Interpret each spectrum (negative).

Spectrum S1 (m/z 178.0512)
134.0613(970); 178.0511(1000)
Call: Likely formula C9H9NO3 ([M-H]-, ion C9H8NO3-). Estimated probability 0.92.
Possible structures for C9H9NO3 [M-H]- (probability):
  4-Acetamidobenzoic acid, CC(=O)Nc1ccc(C(=O)O)cc1, p=36%
  Hippuric acid, O=C(O)CNC(=O)c1ccccc1, p=7%
  other, p=57%
Annotated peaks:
  134.0613: C8H8NO-
  178.0511: precursor

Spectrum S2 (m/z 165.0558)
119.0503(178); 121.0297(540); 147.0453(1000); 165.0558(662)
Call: Ion formula C9H9O3-; adduct and structure open. Estimated probability 1.00.
Annotated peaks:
  119.0503: C8H7O-
  121.0297: C7H5O2-
  147.0453: C9H7O2-
  165.0558: precursor

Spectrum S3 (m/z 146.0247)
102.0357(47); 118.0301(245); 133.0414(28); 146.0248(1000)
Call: Likely formula C8H5NO2 ([M-H]-, ion C8H4NO2-). Estimated probability 0.99.
Possible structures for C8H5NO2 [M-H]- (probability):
  Isatin, O=C1C(O)=Nc2ccccc21, p=36%
  Indole-5,6-quinone, O=C1C=c2cc[nH]c2=CC1=O, p=9%
  4-hydroxyisoindol-1-one, O=C1N=Cc2c(O)cccc21, p=4%
  other, p=51%
Annotated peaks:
  102.0357: C7H4N-
  118.0301: C7H4NO-
  146.0248: precursor

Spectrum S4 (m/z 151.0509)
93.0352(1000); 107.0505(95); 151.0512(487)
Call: Likely formula C7H8N2O2 ([M-H]-, ion C7H7N2O2-). Estimated probability 0.98.
Possible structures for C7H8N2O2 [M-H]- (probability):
  4-hydroxybenzhydrazide, NNC(=O)c1ccc(O)cc1, p=34%
  2-hydroxybenzohydrazide, NNC(=O)c1ccccc1O, p=10%
  other, p=56%
Annotated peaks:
  93.0352: C6H5O-
  151.0512: precursor

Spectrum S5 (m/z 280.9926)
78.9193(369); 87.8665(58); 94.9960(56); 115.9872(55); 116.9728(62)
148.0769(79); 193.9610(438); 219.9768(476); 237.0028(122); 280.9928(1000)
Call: Likely formula C11H11BrN2O2 ([M-H]-, ion C11H10BrN2O2-). Estimated probability 0.94.
Possible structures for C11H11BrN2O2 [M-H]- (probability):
  5-Bromo-tryptophan, NC(Cc1c[nH]c2ccc(Br)cc12)C(=O)O, p=18%
  2-amino-3-(6-bromo-1H-indol-3-yl)propanoic acid, NC(Cc1c[nH]c2cc(Br)ccc12)C(=O)O, p=18%
  other, p=64%
Annotated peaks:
  78.9193: Br-
  148.0769: C9H10NO-
  193.9610: C8H5BrN-
  219.9768: C10H7BrN-
  237.0028: C10H10BrN2-
  280.9928: precursor

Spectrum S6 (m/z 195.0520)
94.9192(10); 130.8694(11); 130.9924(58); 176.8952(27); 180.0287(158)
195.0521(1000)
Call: Likely formula C7H8N4O3 ([M-H]-, ion C7H7N4O3-). Estimated probability 0.92.
Possible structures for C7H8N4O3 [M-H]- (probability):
  1,7-dimethyluric acid, Cn1c(=O)[nH]c2[nH]c(=O)n(C)c2c1=O, p=30%
  6,8-dihydroxy-3,7-dimethylpurin-2-one, Cn1c(=O)[nH]c(=O)c2c1[nH]c(=O)n2C, p=10%
  other, p=60%
Annotated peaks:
  180.0287: C6H4N4O3-•
  195.0521: precursor

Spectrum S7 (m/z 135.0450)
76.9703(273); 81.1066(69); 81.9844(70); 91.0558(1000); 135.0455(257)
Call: Likely formula C8H8O2 ([M-H]-, ion C8H7O2-). Estimated probability 0.98.
Possible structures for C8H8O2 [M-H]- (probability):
  o-Toluic acid, Cc1ccccc1C(=O)O, p=30%
  4-Methylbenzoic acid, Cc1ccc(C(=O)O)cc1, p=9%
  other, p=61%
Annotated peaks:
  91.0558: C7H7-
  135.0455: precursor

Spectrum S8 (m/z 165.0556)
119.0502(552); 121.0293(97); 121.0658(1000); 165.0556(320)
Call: Ion formula C9H9O3-; adduct and structure open. Estimated probability 1.00.
Annotated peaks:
  119.0502: C8H7O-
  121.0293: C7H5O2-
  121.0658: C8H9O-
  165.0556: precursor

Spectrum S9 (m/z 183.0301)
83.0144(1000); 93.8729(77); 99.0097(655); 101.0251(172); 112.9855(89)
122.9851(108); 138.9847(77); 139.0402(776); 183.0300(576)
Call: Ion formula C8H7O5-; adduct and structure open. Estimated probability 0.97.
Annotated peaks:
  83.0144: C4H3O2-
  101.0251: C4H5O3-
  139.0402: C7H7O3-
  183.0300: precursor

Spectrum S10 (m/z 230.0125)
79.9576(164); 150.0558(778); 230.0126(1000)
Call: Likely formula C8H9NO5S ([M-H]-, ion C8H8NO5S-). Estimated probability 0.98.
Possible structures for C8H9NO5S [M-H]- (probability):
  Paracetamol sulfate, CC(=O)Nc1ccc(OS(=O)(=O)O)cc1, p=16%
  other, p=84%
Annotated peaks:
  150.0558: C8H8NO2-
  230.0126: precursor

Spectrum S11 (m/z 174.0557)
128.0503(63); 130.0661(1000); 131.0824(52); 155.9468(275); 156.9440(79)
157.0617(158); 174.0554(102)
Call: Ion formula C10H8NO2-; adduct and structure open. Estimated probability 1.00.
Annotated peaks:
  128.0503: C9H6N-
  130.0661: C9H8N-
  174.0554: precursor

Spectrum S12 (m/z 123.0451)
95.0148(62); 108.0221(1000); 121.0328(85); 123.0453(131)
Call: Likely formula C7H8O2 ([M-H]-, ion C7H7O2-). Estimated probability 0.98.
Possible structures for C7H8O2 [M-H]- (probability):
  Methylhydroquinone, Cc1cc(O)ccc1O, p=33%
  3-methylcatechol, Cc1cccc(O)c1O, p=7%
  4-Methoxyphenol, COc1ccc(O)cc1, p=6%
  3-methoxyphenol, COc1cccc(O)c1, p=3%
  other, p=51%
Annotated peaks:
  108.0221: C6H4O2-•
  123.0453: precursor

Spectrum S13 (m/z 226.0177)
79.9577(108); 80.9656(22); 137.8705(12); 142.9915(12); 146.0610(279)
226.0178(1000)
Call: Likely formula C9H9NO4S ([M-H]-, ion C9H8NO4S-). Estimated probability 1.00.
Possible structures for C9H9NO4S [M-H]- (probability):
  (3-methyl-1H-indol-5-yl) hydrogen sulfate, Cc1c[nH]c2ccc(OS(=O)(=O)O)cc12, p=8%
  Cn1cc(OS(=O)(=O)O)c2ccccc21 (in silico), p=3%
  other, p=89%
Annotated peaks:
  80.9656: HO3S-
  146.0610: C9H8NO-
  226.0178: precursor

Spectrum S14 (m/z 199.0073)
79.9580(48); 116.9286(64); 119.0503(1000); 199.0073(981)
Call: Likely formula C8H8O4S ([M-H]-, ion C8H7O4S-). Estimated probability 1.00.
Possible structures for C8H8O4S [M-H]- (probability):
  (3-ethenylphenyl)oxidanesulfonic acid, C=Cc1cccc(OS(=O)(=O)O)c1, p=19%
  4-vinylphenol sulfate, C=Cc1ccc(OS(=O)(=O)O)cc1, p=9%
  2-phenylethenyl hydrogen sulfate, O=S(=O)(O)OC=Cc1ccccc1, p=4%
  other, p=68%
Annotated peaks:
  119.0503: C8H7O-
  199.0073: precursor

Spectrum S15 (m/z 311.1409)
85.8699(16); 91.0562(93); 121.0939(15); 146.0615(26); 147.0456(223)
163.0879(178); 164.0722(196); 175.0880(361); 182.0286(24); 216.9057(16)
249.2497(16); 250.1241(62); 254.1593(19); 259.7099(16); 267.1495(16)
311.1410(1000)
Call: Ion formula C18H19N2O3-; adduct and structure open. Likely class: Carboxylic acids and derivatives. Estimated probability 1.00.
Annotated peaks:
  91.0562: C7H7-
  146.0615: C9H8NO-
  147.0456: C9H7O2-
  163.0879: C9H11N2O-
  164.0722: C9H10NO2-
  175.0880: C10H11N2O-
  250.1241: C17H16NO-
  267.1495: C17H19N2O-
  311.1410: precursor

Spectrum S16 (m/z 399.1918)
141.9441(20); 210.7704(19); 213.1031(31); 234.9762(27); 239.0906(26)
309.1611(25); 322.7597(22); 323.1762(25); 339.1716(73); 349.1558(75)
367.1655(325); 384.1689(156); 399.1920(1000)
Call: Ion formula C22H27N2O5-; adduct and structure open. Estimated probability 0.99.
Annotated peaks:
  213.1031: C13H13N2O-
  309.1611: C19H21N2O2-
  323.1762: C20H23N2O2-
  339.1716: C20H23N2O3-
  349.1558: C21H21N2O3-
  367.1655: C21H23N2O4-
  384.1689: C21H24N2O5-•
  399.1920: precursor

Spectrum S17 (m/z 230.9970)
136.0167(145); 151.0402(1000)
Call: Likely formula C8H8O6S ([M-H]-, ion C8H7O6S-). Estimated probability 0.99.
Possible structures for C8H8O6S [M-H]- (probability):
  methyl-4-hydroxybenzoate O-sulfate, COC(=O)c1ccc(OS(=O)(=O)O)cc1, p=49%
  Vanillin-4-sulfate, COc1cc(C=O)ccc1OS(=O)(=O)O, p=4%
  COC(=O)c1cccc(OS(=O)(=O)O)c1 (in silico), p=3%
  other, p=44%
Annotated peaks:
  136.0167: C7H4O3-•
  151.0402: C8H7O3-

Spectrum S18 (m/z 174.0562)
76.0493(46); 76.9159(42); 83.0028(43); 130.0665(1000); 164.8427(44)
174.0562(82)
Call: Ion formula C10H8NO2-; adduct and structure open. Estimated probability 1.00.
Annotated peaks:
  130.0665: C9H8N-
  174.0562: precursor

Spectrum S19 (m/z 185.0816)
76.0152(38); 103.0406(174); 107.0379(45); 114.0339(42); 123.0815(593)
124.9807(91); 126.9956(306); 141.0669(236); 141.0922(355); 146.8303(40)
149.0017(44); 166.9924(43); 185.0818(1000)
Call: Likely formula C9H14O4 ([M-H]-, ion C9H13O4-). Estimated probability 0.97.
Possible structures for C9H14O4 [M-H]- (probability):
  1,1-Cyclopentanediacetic acid, O=C(O)CC1(CC(=O)O)CCCC1, p=13%
  other, p=87%
Annotated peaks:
  103.0406: C4H7O3-
  123.0815: C8H11O-
  141.0922: C8H13O2-
  185.0818: precursor

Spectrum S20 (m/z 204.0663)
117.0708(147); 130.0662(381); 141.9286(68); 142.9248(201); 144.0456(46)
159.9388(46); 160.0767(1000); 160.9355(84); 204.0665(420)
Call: Ion formula C11H10NO3-; adduct and structure open. Estimated probability 1.00.
Annotated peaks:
  117.0708: C9H9-
  130.0662: C9H8N-
  144.0456: C9H6NO-
  160.0767: C10H10NO-
  204.0665: precursor

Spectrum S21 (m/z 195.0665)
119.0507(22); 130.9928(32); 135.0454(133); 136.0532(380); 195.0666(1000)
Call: Ion formula C10H11O4-; adduct and structure open. Estimated probability 1.00.
Annotated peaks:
  119.0507: C8H7O-
  135.0454: C8H7O2-
  136.0532: C8H8O2-•
  195.0666: precursor

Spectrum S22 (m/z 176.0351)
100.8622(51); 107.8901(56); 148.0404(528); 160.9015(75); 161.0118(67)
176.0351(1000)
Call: Likely formula C9H7NO3 ([M-H]-, ion C9H6NO3-). Estimated probability 0.92.
Possible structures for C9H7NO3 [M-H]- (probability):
  7-hydroxy-4-methyl-1H-indole-2,3-dione, Cc1ccc(O)c2c1C(=O)C(=O)N2, p=11%
  6-hydroxy-7-methyl-1H-indole-2,3-dione, Cc1c(O)ccc2c1NC(=O)C2=O, p=6%
  5-hydroxy-7-methyl-1H-indole-2,3-dione, Cc1cc(O)cc2c1NC(=O)C2=O, p=5%
  7-hydroxy-6-methyl-1H-indole-2,3-dione, Cc1ccc2c(c1O)NC(=O)C2=O, p=4%
  other, p=74%
Annotated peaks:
  148.0404: C8H6NO2-
  176.0351: precursor

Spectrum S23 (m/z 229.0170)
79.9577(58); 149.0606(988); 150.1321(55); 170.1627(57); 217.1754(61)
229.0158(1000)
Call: Likely formula C9H10O5S ([M-H]-, ion C9H9O5S-). Estimated probability 0.99.
Possible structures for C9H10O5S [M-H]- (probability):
  [4-(3-oxopropyl)phenyl]oxidanesulfonic acid, O=CCCc1ccc(OS(=O)(=O)O)cc1, p=10%
  4'-hydroxypropiophenone sulfate, CCC(=O)c1ccc(OS(=O)(=O)O)cc1, p=6%
  (2-methyl-2,3-dihydro-1-benzofuran-7-yl) hydrogen sulfate, CC1Cc2cccc(OS(=O)(=O)O)c2O1, p=4%
  [3-(3-oxopropyl)phenyl]oxidanesulfonic acid, O=CCCc1cccc(OS(=O)(=O)O)c1, p=4%
  [2-hydroxy-5-(prop-2-en-1-yl)phenyl]oxidanesulfonic acid, C=CCc1ccc(O)c(OS(=O)(=O)O)c1, p=3%
  other, p=73%
Annotated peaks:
  149.0606: C9H9O2-
  229.0158: precursor

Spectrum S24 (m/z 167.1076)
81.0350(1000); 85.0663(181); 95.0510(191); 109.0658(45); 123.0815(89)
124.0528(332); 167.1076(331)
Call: Ion formula C10H15O2-; adduct and structure open. Estimated probability 1.00.
Annotated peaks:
  81.0350: C5H5O-
  85.0663: C5H9O-
  95.0510: C6H7O-
  109.0658: C7H9O-
  123.0815: C8H11O-
  124.0528: C7H8O2-•
  167.1076: precursor

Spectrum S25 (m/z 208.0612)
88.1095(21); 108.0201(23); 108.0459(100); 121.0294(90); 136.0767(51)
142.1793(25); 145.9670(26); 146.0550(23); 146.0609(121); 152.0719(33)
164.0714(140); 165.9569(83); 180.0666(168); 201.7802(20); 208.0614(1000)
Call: Ion formula C10H10NO4-; adduct and structure open. Estimated probability 0.95.
Annotated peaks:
  108.0459: C6H6NO-
  121.0294: C7H5O2-
  136.0767: C8H10NO-
  146.0609: C9H8NO-
  152.0719: C8H10NO2-
  164.0714: C9H10NO2-
  180.0666: C9H10NO3-
  208.0614: precursor

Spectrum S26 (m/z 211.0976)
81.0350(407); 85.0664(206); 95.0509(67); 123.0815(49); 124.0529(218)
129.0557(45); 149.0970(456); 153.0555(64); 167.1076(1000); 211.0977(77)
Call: Likely formula C11H16O4 ([M-H]-, ion C11H15O4-). Estimated probability 0.99.
Annotated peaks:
  81.0350: C5H5O-
  85.0664: C5H9O-
  95.0509: C6H7O-
  123.0815: C8H11O-
  124.0529: C7H8O2-•
  129.0557: C6H9O3-
  149.0970: C10H13O-
  153.0555: C8H9O3-
  167.1076: C10H15O2-
  211.0977: precursor

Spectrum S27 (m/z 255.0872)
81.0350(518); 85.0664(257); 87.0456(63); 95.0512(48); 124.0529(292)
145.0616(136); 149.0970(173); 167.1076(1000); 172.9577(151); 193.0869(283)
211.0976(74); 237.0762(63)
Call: Likely formula C12H16O6 ([M-H]-, ion C12H15O6-). Estimated probability 0.98.
Annotated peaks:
  81.0350: C5H5O-
  85.0664: C5H9O-
  87.0456: C4H7O2-
  124.0529: C7H8O2-•
  149.0970: C10H13O-
  167.1076: C10H15O2-
  193.0869: C11H13O3-
  211.0976: C11H15O4-
  237.0762: C12H13O5-

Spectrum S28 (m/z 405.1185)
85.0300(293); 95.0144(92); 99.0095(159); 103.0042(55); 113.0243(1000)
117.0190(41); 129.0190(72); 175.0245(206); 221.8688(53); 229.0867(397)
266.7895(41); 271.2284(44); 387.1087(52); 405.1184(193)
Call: Ion formula C20H21O9-; adduct and structure open. Likely class: Stilbenes. Estimated probability 0.99.
Annotated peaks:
  85.0300: C4H5O2-
  95.0144: C5H3O2-
  99.0095: C4H3O3-
  103.0042: C3H3O4-
  113.0243: C5H5O3-
  117.0190: C4H5O4-
  129.0190: C5H5O4-
  175.0245: C6H7O6-
  229.0867: C14H13O3-
  387.1087: C20H19O8-
  405.1184: precursor

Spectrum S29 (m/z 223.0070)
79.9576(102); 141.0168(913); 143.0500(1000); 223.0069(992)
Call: Likely formula C10H8O4S ([M-H]-, ion C10H7O4S-). Estimated probability 0.99.
Possible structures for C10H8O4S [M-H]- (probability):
  2-naphthyl sulfate, O=S(=O)(O)Oc1ccc2ccccc2c1, p=13%
  1-Hydroxynaphthalene-4-sulfonic acid, O=S(=O)(O)c1ccc(O)c2ccccc12, p=12%
  naphthalen-1-yl hydrogen sulfate, O=S(=O)(O)Oc1cccc2ccccc12, p=7%
  other, p=68%
Annotated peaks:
  143.0500: C10H7O-
  223.0069: precursor
